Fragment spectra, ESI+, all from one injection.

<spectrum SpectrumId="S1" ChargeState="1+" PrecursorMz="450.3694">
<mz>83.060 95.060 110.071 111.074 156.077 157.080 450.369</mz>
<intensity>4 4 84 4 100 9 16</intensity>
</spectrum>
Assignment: Neutral formula C26H47N3O3 ([M+H]+); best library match His-C20:0, SMILES CCCCCCCCCCCCCCCCCCCC(=O)NC(Cc1ncc[nH]1)C(=O)O. Chain isomers are possible. RT 450 s.
Peak assignments: 83.060: C4H7N2+; 95.060: C5H7N2+; 110.071: C5H8N3+; 156.077: C6H10N3O2+; 450.369: C26H48N3O3+ (precursor)

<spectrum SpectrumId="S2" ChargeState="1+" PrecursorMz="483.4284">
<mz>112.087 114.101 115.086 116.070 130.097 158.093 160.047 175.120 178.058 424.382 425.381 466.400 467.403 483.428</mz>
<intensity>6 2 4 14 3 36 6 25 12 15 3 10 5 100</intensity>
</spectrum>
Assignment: C27H55N4O3+; most likely C27H54N4O3 as [M+H]+. No structure assigned. Likely class: Carboxylic acids and derivatives. Estimated probability 0.98. RT 465 s.
Candidates for C27H54N4O3 [M+H]+, with the chance of each: CCCCCCCCCCCCCCCCCCCCC(=O)NC(CCCNC(=N)N)C(=O)O (in silico), p=0.11; not listed, p=0.89
Peak assignments: 112.087: C5H10N3+; 115.086: C5H11N2O+; 116.070: C5H10NO2+; 130.097: C5H12N3O+; 158.093: C6H12N3O2+; 175.120: C6H15N4O2+; 466.400: C27H52N3O3+ (NH3 lost); 483.428: C27H55N4O3+ (precursor)

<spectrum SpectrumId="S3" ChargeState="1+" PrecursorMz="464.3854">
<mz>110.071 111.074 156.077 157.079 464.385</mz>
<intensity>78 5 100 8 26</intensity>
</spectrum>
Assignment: Level 2: His-C21:0 | C27H49N3O3 | [M+H]+ | c1c[nH]c(CC(NC(=O)CCCCCCCCCCCCCCCCCCCC)C(=O)O)n1 Chain, branch and double-bond positions are not determined. RT 464 s.
Peak assignments: 110.071: C5H8N3+; 156.077: C6H10N3O2+; 464.385: C27H50N3O3+ (precursor)

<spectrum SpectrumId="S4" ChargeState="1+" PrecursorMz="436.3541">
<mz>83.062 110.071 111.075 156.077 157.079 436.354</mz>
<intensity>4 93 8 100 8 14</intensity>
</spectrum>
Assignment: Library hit: His-C19:0; C25H45N3O3; [M+H]+; CCCCCCCCCCCCCCCCCCC(=O)NC(Cc1ncc[nH]1)C(=O)O. Chain, branch and double-bond positions are not determined. RT 435 s.
Peak assignments: 110.071: C5H8N3+; 156.077: C6H10N3O2+; 436.354: C25H46N3O3+ (precursor)

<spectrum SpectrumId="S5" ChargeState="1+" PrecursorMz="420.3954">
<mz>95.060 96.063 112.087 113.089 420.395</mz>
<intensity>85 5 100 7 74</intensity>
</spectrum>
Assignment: C26H50N3O+; most likely C26H49N3O as [M+H]+. No structure assigned. Likely class: Fatty Acyls. Estimated probability 1.00. RT 476 s.
Candidates for C26H49N3O [M+H]+, with the chance of each: histamine-C21:0, CCCCCCCCCCCCCCCCCCCCC(=O)NCCc1ncc[nH]1, p=0.13; not listed, p=0.87
Peak assignments: 95.060: C5H7N2+; 112.087: C5H10N3+; 420.395: C26H50N3O+ (precursor)

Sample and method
Acquired on: maXis
Sample: run type: standard; material: synthetic N-acyl amide mixture from C21:0 fatty acid; method: LC-MS/MS positive mode, maXis Q-ToF
Study: Synthetic mixtures of acyl amides
